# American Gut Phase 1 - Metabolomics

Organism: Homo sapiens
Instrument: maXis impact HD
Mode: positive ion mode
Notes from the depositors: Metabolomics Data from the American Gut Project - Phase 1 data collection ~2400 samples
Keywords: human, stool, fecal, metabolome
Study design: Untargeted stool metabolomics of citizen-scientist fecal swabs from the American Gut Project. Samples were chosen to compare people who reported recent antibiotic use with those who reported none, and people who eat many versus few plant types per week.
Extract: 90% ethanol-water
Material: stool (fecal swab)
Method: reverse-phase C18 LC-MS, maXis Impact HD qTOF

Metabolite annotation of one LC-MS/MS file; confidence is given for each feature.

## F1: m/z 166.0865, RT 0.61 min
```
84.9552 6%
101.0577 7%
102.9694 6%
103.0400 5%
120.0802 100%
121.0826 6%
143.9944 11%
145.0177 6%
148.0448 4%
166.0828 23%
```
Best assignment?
Likely formula C9H11NO2 ([M+H]+, ion C9H12NO2+). Confidence 0.99.
Assigned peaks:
- 120.0802 = C8H10N+ (CH2O2 lost)
Candidates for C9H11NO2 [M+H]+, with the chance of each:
- Phenylalanine, NC(Cc1ccccc1)C(=O)O (0.29)
- none of these (0.71)

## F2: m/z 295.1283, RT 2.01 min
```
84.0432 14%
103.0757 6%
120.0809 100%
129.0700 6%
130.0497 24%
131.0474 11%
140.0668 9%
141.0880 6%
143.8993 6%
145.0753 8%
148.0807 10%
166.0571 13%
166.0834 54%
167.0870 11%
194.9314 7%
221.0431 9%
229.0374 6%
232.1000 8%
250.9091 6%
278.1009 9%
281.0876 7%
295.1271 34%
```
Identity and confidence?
Tentative: Glutamylphenylalanine (C14H18N2O5, [M+H]+), OC(=O)C(Cc1ccccc1)NC(=O)CCC(N)C(=O)O, or a close isomer.
Assigned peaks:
- 84.0432 = C4H6NO+
- 120.0809 = C8H10N+
- 130.0497 = C5H8NO3+
- 278.1009 = C14H16NO5+ (NH3 lost)
- 295.1271 = C14H19N2O5+ precursor

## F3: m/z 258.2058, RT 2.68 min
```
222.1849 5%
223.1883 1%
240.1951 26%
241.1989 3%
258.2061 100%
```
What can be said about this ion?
Likely formula C14H27NO3 ([M+H]+, ion C14H28NO3+). Confidence 0.94.
Assigned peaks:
- 222.1849 = C14H24NO+ (2 H2O lost)
- 240.1951 = C14H26NO2+ (H2O lost)
- 258.2061 = C14H28NO3+ precursor
Candidates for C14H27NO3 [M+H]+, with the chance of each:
- CC1NC(CCCCCCCC(=O)O)CCC1O (0.21)
- none of these (0.79)

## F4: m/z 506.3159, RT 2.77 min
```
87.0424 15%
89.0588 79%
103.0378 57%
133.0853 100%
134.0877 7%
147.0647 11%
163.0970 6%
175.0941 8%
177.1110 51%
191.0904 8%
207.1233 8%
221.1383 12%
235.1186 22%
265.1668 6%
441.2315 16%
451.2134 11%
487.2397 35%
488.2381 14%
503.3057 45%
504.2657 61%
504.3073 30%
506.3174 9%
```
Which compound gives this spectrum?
Composition C21H48NO12+; not identified further. Confidence 0.95.
Assigned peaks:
- 89.0588 = C4H9O2+
- 103.0378 = C4H7O3+
- 133.0853 = C6H13O3+
- 147.0647 = C6H11O4+
- 177.1110 = C8H17O4+
- 191.0904 = C8H15O5+
- 221.1383 = C10H21O5+
- 235.1186 = C13H17NO3+•
- 506.3174 = C21H48NO12+ precursor

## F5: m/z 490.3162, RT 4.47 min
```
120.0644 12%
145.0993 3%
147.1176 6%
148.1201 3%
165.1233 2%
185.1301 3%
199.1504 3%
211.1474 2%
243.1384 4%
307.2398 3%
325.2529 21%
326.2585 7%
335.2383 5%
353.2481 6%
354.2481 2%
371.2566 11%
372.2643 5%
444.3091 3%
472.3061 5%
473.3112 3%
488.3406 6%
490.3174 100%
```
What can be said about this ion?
Composition C28H44NO6+; not identified further. Likely class: Steroids and steroid derivatives. Confidence 0.99.
Assigned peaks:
- 120.0644 = C4H10NO3+
- 211.1474 = C16H19+
- 243.1384 = C16H19O2+
- 307.2398 = C23H31+
- 325.2529 = C23H33O+
- 353.2481 = C24H33O2+
- 371.2566 = C24H35O3+
- 372.2643 = C24H36O3+•
- 444.3091 = C27H42NO4+ (CH2O2 lost)
- 472.3061 = C28H42NO5+ (H2O lost)
- 473.3112 = C28H43NO5+•
- 490.3174 = C28H44NO6+ precursor

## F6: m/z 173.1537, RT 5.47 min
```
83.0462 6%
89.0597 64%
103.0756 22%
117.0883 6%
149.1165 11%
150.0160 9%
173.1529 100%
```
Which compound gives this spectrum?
Likely formula C10H20O2 ([M+H]+, ion C10H21O2+). Confidence 0.94.
Assigned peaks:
- 103.0756 = C5H11O2+ (C5H10 lost)
- 173.1529 = C10H21O2+ precursor
Candidates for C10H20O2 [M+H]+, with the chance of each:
- Capric acid, CCCCCCCCCC(=O)O (0.15)
- Hexyl butyrate, CCCCCCOC(=O)CCC (0.06)
- Hexyl isobutyrate, CCCCCCOC(=O)C(C)C (0.04)
- none of these (0.75)

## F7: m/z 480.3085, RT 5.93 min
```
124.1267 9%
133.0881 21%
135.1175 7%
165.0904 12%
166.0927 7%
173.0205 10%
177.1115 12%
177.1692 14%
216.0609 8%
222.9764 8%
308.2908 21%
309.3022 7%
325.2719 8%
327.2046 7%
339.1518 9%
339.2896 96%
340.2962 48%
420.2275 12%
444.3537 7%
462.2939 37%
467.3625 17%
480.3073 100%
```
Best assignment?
Composition C23H47NO7P+; not identified further. Likely class: Glycerophospholipids. Confidence 0.99.
Assigned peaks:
- 133.0881 = C9H11N+•
- 165.0904 = C10H13O2+
- 173.0205 = C3H10O6P+
- 177.1115 = C8H17O4+
- 325.2719 = C20H37O3+
- 339.2896 = C21H39O3+
- 462.2939 = C23H45NO6P+ (H2O lost)
- 480.3073 = C23H47NO7P+ precursor

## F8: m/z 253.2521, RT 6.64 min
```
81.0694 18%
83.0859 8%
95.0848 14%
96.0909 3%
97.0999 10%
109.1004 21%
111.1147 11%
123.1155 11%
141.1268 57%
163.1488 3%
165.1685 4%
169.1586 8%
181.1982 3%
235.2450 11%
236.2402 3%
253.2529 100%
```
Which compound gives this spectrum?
Composition C17H33O+; not identified further. Confidence 1.00.
Assigned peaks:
- 81.0694 = C6H9+
- 83.0859 = C6H11+
- 95.0848 = C7H11+
- 97.0999 = C7H13+
- 109.1004 = C8H13+
- 123.1155 = C9H15+
- 141.1268 = C9H17O+
- 169.1586 = C11H21O+ (C6H12 lost)
- 253.2529 = C17H33O+ precursor

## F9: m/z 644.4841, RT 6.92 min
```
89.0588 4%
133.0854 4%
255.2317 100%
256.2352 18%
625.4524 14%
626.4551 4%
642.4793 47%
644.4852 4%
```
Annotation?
Unknown.

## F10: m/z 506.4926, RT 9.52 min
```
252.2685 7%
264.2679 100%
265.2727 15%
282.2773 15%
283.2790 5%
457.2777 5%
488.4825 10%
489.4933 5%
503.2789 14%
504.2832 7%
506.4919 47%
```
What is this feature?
Composition C33H64NO2+; not identified further. Likely class: Sphingolipids. Confidence 0.99.
Assigned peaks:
- 252.2685 = C17H34N+
- 264.2679 = C18H34N+
- 282.2773 = C18H36NO+
- 488.4825 = C33H62NO+ (H2O lost)
- 506.4919 = C33H64NO2+ precursor

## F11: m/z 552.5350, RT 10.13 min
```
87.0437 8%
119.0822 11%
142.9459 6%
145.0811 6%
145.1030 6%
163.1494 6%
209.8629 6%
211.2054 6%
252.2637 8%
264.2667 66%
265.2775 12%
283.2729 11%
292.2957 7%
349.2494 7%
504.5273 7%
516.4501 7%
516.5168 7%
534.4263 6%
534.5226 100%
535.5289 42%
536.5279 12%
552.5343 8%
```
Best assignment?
ceramide; Cer 18:1;O2/17:0; C35H69NO3; [M+H]+.
Assigned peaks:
- 87.0437 = C4H7O2+
- 211.2054 = C14H27O+
- 264.2667 = C18H34N+
- 534.5226 = C35H68NO2+ (H2O lost)
- 552.5343 = C35H70NO3+ precursor
